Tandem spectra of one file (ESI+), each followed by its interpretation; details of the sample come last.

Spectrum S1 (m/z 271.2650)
intense	271.263 [C17H35O2+ precursor]	57.071 [C4H9+]
moderate	103.076 [C5H11O2+]	71.087 [C5H11+]	69.071 [C5H9+]	117.091 [C6H13O2+]	83.086 [C6H11+]	85.102 [C6H13+]
faint	97.102 [C7H13+]	55.055 [C4H7+]	95.086 [C7H11+]	81.071 [C6H9+]	67.055 [C5H7+]	73.066 [C4H9O+]	125.096 [C8H13O+]	121.102 [C9H13+]	89.061	111.118 [C8H15+]	135.117 [C10H15+]	139.111	115.075 [C6H11O2+]	131.107 [C7H15O2+]	107.087 [C8H11+]	268.218	81.948	178.952	199.189	91.055
Result: Likely formula C17H34O2 ([M+H]+, ion C17H35O2+). Likely class: Fatty Acyls. (p = 0.97). Eluted at 58.2 min.
Ranked candidates for C17H34O2 [M+H]+: Methyl hexadecanoate, CCCCCCCCCCCCCCCC(=O)OC, p=0.38; other, p=0.62

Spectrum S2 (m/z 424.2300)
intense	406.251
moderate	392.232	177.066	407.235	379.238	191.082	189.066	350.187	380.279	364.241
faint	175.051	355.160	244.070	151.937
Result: Unassigned. Eluted at 58.1 min.

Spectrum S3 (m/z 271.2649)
intense	271.263 [C17H35O2+ precursor]	57.071 [C4H9+]
moderate	103.076 [C5H11O2+]	71.086 [C5H11+]	69.071 [C5H9+]	83.086 [C6H11+]	97.102 [C7H13+]	85.102 [C6H13+]
faint	117.091 [C6H13O2+]	95.086 [C7H11+]	199.189	55.055 [C4H7+]	109.102 [C8H13+]	121.102 [C9H13+]	81.071 [C6H9+]	71.050 [C4H7O+]	149.133 [C11H17+]	89.060	135.117	107.086 [C8H11+]	198.187	67.055 [C5H7+]	97.066 [C6H9O+]	111.081 [C7H11O+]	131.106	73.066 [C4H9O+]	221.993	197.984	121.143	136.095	84.082
Result: Likely formula C17H34O2 ([M+H]+, ion C17H35O2+). Likely class: Fatty Acyls. (p = 0.97). Eluted at 58.1 min.
Ranked candidates for C17H34O2 [M+H]+: Methyl hexadecanoate, CCCCCCCCCCCCCCCC(=O)OC, p=0.38; other, p=0.62

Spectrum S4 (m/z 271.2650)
intense	271.263 [C17H35O2+ precursor]	57.071 [C4H9+]
moderate	71.086 [C5H11+]	103.076 [C5H11O2+]	69.071 [C5H9+]	117.091 [C6H13O2+]	83.086 [C6H11+]	85.102 [C6H13+]	199.189	97.102 [C7H13+]	95.086 [C7H11+]
faint	89.061	55.055 [C4H7+]	135.117 [C10H15+]	97.065 [C6H9O+]	107.086 [C8H11+]	81.071 [C6H9+]	73.066 [C4H9O+]	59.050 [C3H7O+]	125.096 [C8H13O+]	131.107 [C7H15O2+]	111.081 [C7H11O+]	171.040	115.076 [C6H11O2+]	71.051 [C4H7O+]	101.060 [C5H9O2+]
Result: Likely formula C17H34O2 ([M+H]+, ion C17H35O2+). Likely class: Fatty Acyls. (p = 0.97). Eluted at 58.1 min.
Ranked candidates for C17H34O2 [M+H]+: Methyl hexadecanoate, CCCCCCCCCCCCCCCC(=O)OC, p=0.38; other, p=0.62

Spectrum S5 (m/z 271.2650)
intense	271.263 [C17H35O2+ precursor]
moderate	57.071 [C4H9+]	103.076 [C5H11O2+]	71.086 [C5H11+]	69.071 [C5H9+]	117.092 [C6H13O2+]	83.086 [C6H11+]	85.102 [C6H13+]
faint	97.102 [C7H13+]	95.086 [C7H11+]	131.107 [C7H15O2+]	135.117 [C10H15+]	55.055 [C4H7+]	73.066 [C4H9O+]	97.065 [C6H9O+]	89.061	107.086 [C8H11+]	121.102 [C9H13+]	125.096 [C8H13O+]	59.050 [C3H7O+]	123.117 [C9H15+]	111.080 [C7H11O+]	67.055 [C5H7+]	156.103	71.050 [C4H7O+]	115.075 [C6H11O2+]	83.050 [C5H7O+]	149.956
Result: Likely formula C17H34O2 ([M+H]+, ion C17H35O2+). Likely class: Fatty Acyls. (p = 0.98). Eluted at 58.3 min.
Ranked candidates for C17H34O2 [M+H]+: Methyl hexadecanoate, CCCCCCCCCCCCCCCC(=O)OC, p=0.38; other, p=0.62

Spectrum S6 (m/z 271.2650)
intense	271.263 [C17H35O2+ precursor]
moderate	57.071 [C4H9+]	103.076 [C5H11O2+]	71.086 [C5H11+]	69.071 [C5H9+]	117.091 [C6H13O2+]	83.086 [C6H11+]	85.102 [C6H13+]
faint	97.102 [C7H13+]	55.055 [C4H7+]	95.086 [C7H11+]	81.071 [C6H9+]	111.081 [C7H11O+]	89.060	131.107 [C7H15O2+]	135.117 [C10H15+]	199.189	97.065 [C6H9O+]	121.101 [C9H13+]	93.070 [C7H9+]	73.066 [C4H9O+]	125.096 [C8H13O+]	145.123 [C8H17O2+]	101.060 [C5H9O2+]	139.111	107.086 [C8H11+]	59.050 [C3H7O+]	100.918
Result: Likely formula C17H34O2 ([M+H]+, ion C17H35O2+). (p = 0.98). Eluted at 58.2 min.
Ranked candidates for C17H34O2 [M+H]+: Methyl hexadecanoate, CCCCCCCCCCCCCCCC(=O)OC, p=0.38; other, p=0.62

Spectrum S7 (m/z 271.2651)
intense	271.263 [C17H35O2+ precursor]	57.071 [C4H9+]
moderate	103.076 [C5H11O2+]	71.086 [C5H11+]	83.086 [C6H11+]	85.102 [C6H13+]	117.092 [C6H13O2+]	69.071 [C5H9+]	55.055 [C4H7+]
faint	97.102 [C7H13+]	81.071 [C6H9+]	73.066 [C4H9O+]	131.107 [C7H15O2+]	149.133 [C11H17+]	121.101 [C9H13+]	135.117 [C10H15+]	97.065 [C6H9O+]	89.061	111.081 [C7H11O+]	107.086 [C8H11+]	109.102 [C8H13+]	111.118 [C8H15+]	101.060 [C5H9O2+]	95.086 [C7H11+]	71.050 [C4H7O+]	121.066
Result: Likely formula C17H34O2 ([M+H]+, ion C17H35O2+). Likely class: Fatty Acyls. (p = 0.98). Eluted at 58.3 min.
Ranked candidates for C17H34O2 [M+H]+: Methyl hexadecanoate, CCCCCCCCCCCCCCCC(=O)OC, p=0.38; other, p=0.62

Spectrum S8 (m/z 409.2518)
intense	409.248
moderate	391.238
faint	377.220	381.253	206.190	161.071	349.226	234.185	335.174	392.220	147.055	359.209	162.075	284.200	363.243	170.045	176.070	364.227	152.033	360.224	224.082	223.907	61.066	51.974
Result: Not annotated. Eluted at 58.2 min.

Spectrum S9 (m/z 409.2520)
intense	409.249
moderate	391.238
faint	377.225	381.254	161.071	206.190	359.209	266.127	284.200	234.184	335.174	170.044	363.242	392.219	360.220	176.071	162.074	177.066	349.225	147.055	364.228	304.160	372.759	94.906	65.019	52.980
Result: Not annotated. Eluted at 58.3 min.

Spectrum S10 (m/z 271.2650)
intense	271.263 [C17H35O2+ precursor]
moderate	57.071 [C4H9+]	103.076 [C5H11O2+]	71.086 [C5H11+]	69.071 [C5H9+]	83.086 [C6H11+]	85.102 [C6H13+]	117.092 [C6H13O2+]
faint	55.055 [C4H7+]	97.102 [C7H13+]	95.086 [C7H11+]	109.102 [C8H13+]	81.071 [C6H9+]	111.081 [C7H11O+]	125.096 [C8H13O+]	97.065 [C6H9O+]	131.107 [C7H15O2+]	149.133 [C11H17+]	135.117 [C10H15+]	67.055 [C5H7+]	115.076 [C6H11O2+]	93.070 [C7H9+]	73.066 [C4H9O+]	214.896	89.060	59.051	78.114
Result: Likely formula C17H34O2 ([M+H]+, ion C17H35O2+). (p = 0.98). Eluted at 58.3 min.
Ranked candidates for C17H34O2 [M+H]+: Methyl hexadecanoate, CCCCCCCCCCCCCCCC(=O)OC, p=0.38; other, p=0.62

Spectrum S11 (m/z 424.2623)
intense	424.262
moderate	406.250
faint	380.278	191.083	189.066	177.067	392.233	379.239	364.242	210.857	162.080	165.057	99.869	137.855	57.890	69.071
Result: No annotation. Eluted at 58.2 min.

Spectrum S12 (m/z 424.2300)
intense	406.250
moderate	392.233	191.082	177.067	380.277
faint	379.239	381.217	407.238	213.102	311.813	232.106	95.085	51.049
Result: Unknown. Eluted at 58.1 min.

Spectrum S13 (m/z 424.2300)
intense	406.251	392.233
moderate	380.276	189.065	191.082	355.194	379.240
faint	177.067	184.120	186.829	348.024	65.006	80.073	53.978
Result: No annotation. Eluted at 58.2 min.

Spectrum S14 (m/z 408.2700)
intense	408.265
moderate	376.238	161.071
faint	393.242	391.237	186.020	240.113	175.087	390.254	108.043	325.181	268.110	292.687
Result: No confident match or formula. Eluted at 58.3 min.

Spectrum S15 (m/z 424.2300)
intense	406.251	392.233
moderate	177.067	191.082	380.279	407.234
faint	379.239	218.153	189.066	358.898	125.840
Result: No annotation. Eluted at 58.1 min.

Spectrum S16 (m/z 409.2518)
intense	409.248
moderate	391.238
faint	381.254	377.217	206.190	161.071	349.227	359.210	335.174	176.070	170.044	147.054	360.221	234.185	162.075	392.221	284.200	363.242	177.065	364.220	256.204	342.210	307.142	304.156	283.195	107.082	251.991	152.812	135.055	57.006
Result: Not annotated. Eluted at 58.2 min.

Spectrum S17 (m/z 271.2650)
intense	271.263 [C17H35O2+ precursor]	57.071 [C4H9+]
moderate	103.076 [C5H11O2+]	71.086 [C5H11+]	83.086 [C6H11+]	117.092 [C6H13O2+]	85.102 [C6H13+]	69.071 [C5H9+]
faint	97.102 [C7H13+]	55.055 [C4H7+]	95.086 [C7H11+]	89.061	81.071 [C6H9+]	135.117 [C10H15+]	131.107 [C7H15O2+]	163.148	121.102 [C9H13+]	125.096	59.050 [C3H7O+]	109.102 [C8H13+]	149.133 [C11H17+]	97.065 [C6H9O+]	111.081 [C7H11O+]	139.112 [C9H15O+]	200.202	93.071 [C7H9+]	199.189	67.055
Result: Likely formula C17H34O2 ([M+H]+, ion C17H35O2+). Likely class: Fatty Acyls. (p = 0.98). Eluted at 58.2 min.
Ranked candidates for C17H34O2 [M+H]+: Methyl hexadecanoate, CCCCCCCCCCCCCCCC(=O)OC, p=0.38; other, p=0.62

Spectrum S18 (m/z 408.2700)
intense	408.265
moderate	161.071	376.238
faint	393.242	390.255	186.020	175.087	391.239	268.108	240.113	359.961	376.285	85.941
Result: Unassigned. Eluted at 58.1 min.

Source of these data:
Species: Streptomyces coelicolor
Acquired on: Diones UltiMate 3000
Preparation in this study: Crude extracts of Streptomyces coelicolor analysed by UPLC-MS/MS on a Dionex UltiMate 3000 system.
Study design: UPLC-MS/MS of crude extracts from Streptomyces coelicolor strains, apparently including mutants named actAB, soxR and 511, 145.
Data set: Streptomyces data August 2019
Tags: Streptomyces
